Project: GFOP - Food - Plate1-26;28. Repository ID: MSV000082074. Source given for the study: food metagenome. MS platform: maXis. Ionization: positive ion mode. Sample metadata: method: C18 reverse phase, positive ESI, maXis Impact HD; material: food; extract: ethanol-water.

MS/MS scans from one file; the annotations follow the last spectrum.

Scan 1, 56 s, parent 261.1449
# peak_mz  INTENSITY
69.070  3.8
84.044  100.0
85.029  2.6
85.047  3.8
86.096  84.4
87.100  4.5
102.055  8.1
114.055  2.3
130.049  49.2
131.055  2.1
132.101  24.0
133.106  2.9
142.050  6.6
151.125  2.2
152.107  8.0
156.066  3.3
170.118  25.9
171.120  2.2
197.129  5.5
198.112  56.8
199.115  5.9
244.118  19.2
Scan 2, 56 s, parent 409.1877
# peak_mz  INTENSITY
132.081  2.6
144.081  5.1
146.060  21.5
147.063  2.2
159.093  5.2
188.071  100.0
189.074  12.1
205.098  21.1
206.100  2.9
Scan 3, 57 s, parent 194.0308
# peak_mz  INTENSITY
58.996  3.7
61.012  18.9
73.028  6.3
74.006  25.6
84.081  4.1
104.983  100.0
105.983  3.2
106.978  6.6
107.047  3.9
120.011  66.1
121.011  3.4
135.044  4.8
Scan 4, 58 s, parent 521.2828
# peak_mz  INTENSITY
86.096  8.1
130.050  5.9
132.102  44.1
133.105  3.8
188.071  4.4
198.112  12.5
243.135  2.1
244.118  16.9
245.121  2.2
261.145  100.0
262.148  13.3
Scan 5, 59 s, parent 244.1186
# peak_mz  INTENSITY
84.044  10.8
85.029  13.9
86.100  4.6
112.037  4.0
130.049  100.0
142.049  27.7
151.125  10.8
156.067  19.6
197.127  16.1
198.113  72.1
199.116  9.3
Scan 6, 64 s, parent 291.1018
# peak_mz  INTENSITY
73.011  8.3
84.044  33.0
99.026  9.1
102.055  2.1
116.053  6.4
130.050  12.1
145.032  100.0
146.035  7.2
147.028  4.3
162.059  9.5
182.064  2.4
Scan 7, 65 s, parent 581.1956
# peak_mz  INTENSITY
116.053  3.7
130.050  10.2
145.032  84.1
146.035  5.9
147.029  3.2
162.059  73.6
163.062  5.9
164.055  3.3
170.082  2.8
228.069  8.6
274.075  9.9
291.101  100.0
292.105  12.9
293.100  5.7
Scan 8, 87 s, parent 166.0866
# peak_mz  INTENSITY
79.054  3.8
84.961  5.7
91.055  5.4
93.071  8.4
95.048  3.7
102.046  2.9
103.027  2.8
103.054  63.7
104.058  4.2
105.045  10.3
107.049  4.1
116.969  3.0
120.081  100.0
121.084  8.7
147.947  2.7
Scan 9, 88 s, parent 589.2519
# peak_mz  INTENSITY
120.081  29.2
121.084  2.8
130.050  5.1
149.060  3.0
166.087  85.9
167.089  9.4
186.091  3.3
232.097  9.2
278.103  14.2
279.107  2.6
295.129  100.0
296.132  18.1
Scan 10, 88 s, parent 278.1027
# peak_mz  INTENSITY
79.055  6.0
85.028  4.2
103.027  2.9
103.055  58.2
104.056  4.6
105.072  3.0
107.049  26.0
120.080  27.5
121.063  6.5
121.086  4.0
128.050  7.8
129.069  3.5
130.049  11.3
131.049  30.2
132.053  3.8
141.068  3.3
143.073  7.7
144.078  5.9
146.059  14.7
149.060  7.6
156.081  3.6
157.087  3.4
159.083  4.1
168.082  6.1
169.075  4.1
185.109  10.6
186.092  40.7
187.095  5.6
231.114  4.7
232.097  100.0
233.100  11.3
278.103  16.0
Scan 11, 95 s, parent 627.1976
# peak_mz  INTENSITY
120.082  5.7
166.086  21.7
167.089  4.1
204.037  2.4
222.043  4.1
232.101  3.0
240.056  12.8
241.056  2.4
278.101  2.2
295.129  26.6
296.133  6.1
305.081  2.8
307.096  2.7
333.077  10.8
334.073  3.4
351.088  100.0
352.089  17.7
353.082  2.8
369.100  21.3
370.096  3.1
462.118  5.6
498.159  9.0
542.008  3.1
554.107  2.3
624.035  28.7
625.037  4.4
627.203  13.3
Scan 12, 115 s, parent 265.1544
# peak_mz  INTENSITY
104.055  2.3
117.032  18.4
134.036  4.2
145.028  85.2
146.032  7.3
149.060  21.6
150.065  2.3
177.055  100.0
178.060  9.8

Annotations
1 (261.1449): Level 3: C11H20N2O5 | [M+H]+ | gamma-Glutamylleucine or isomer | CC(C)CC(NC(=O)CCC(N)C(=O)O)C(=O)O.
Annotated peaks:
84.044 C4H6NO+
86.096 C5H12N+
130.049 C5H8NO3+
132.101 C6H14NO2+
142.050 C6H8NO3+
152.107 C9H14NO+
170.118 C9H16NO2+ (C2H5NO3 lost)
197.129 C10H17N2O2+ (CH2O2 + H2O lost)
198.112 C10H16NO3+ (CH5NO2 lost)
2 (409.1877): Ion formula C22H25N4O4+; adduct and structure open.
Annotated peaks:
144.081 C10H10N+
146.060 C9H8NO+
159.093 C10H11N2+
188.071 C11H10NO2+
205.098 C11H13N2O2+
Possible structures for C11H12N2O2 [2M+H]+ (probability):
Tryptophan, NC(Cc1c[nH]c2ccccc12)C(=O)O (30%)
not listed (70%)
3 (194.0308): Likely formula C6H11NO2S2 ([M+H]+, ion C6H12NO2S2+).
Annotated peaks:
73.028 C3H5O2+
74.006 C2H4NS+
84.081 C5H10N+
104.983 C3H5S2+ (C3H7NO2 lost)
120.011 C3H6NO2S+ (C3H6S lost)
Possible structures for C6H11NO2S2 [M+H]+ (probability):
2-amino-3-[(1E)-prop-1-en-1-yldisulfanyl]propanoic acid, CC=CSSCC(N)C(=O)O (20%)
CC1(C)NC(C(=O)O)CSS1 (in silico) (11%)
CC1CSSCC(C(=O)O)N1 (in silico) (3%)
not listed (66%)
4 (521.2828): Ion formula C22H41N4O10+; adduct and structure open.
Annotated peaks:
86.096 C5H12N+
130.050 C5H8NO3+
132.102 C6H14NO2+
188.071 C11H10NO2+
198.112 C10H16NO3+
244.118 C11H18NO5+
261.145 C11H21N2O5+
5 (244.1186): Ion formula C11H18NO5+; adduct and structure open. Class: Carboxylic acids and derivatives.
Annotated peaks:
84.044 C4H6NO+
85.029 C4H5O2+
130.049 C5H8NO3+
142.049 C6H8NO3+
198.113 C10H16NO3+ (CH2O2 lost)
6 (291.1018): Ion formula C11H19N2O5S+; adduct and structure open.
Annotated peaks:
73.011 C3H5S+
84.044 C4H6NO+
99.026 C5H7S+
116.053 C5H10NS+
130.050 C5H8NO3+
145.032 C6H9O2S+
147.028 C5H7O5+
162.059 C6H12NO2S+
7 (581.1956): Ion formula C22H37N4O10S2+; adduct and structure open.
Annotated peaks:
130.050 C5H8NO3+
145.032 C6H9O2S+
162.059 C6H12NO2S+
228.069 C10H14NO3S+
8 (166.0866): Putatively Phenylalanine (C9H11NO2, [M+H]+): NC(Cc1ccccc1)C(=O)O May be an in-source fragment of 9.
Annotated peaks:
79.054 C6H7+ from *c1ccccc1
91.055 C7H7+ benzyl/tropylium
103.054 C8H7+ (CH5NO2 lost)
107.049 C7H7O+ (C2H5NO lost)
120.081 C8H10N+ phenylalanine immonium
9 (589.2519): Ion formula C28H37N4O10+; adduct and structure open.
Annotated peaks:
120.081 C8H10N+
130.050 C5H8NO3+
166.087 C9H12NO2+
232.097 C13H14NO3+
278.103 C14H16NO5+
295.129 C14H19N2O5+
10 (278.1027): Likely formula C14H15NO5 ([M+H]+, ion C14H16NO5+).
Annotated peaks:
79.055 C6H7+
85.028 C4H5O2+
103.055 C8H7+
107.049 C7H7O+
120.080 C8H10N+
128.050 C9H6N+
130.049 C5H8NO3+
131.049 C9H7O+
146.059 C9H8NO+
149.060 C9H9O2+
186.092 C12H12NO+ (C2H4O4 lost)
232.097 C13H14NO3+ (CH2O2 lost)
278.103 precursor
Possible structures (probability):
O=C(O)C1CCC(=O)N1C(Cc1ccccc1)C(=O)O as [M+H]+ (in silico) (15%)
O=C(O)C1CC(=O)N(C(Cc2ccccc2)C(=O)O)C1 as [M+H]+ (8%)
2-[[(1R)-1-carboxy-2-phenylethyl]amino]pentanedioic acid, O=C(O)CCC(NC(Cc1ccccc1)C(=O)O)C(=O)O as [M+H-H2O]+ (3%)
not listed (74%)
11 (627.1976): Formula C32H32F2N2O7S ([M+H]+), rings plus double bonds: 17. No structure assigned.
Annotated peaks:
222.043 C7H12NO5S+
351.088 C17H16FO7+
369.100 C17H21O7S+
498.159 C26H28NO7S+
627.203 precursor
12 (265.1544): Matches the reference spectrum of Feruloylputrescine. Formula C14H20N2O3, ion [M+H]+, structure COc1cc(C=CC(=O)NCCCCN)ccc1O.
Annotated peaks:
145.028 C9H5O2+
149.060 C9H9O2+ from *C=Cc1ccc(O)c(OC)c1
177.055 C10H9O3+ feruloyl acylium
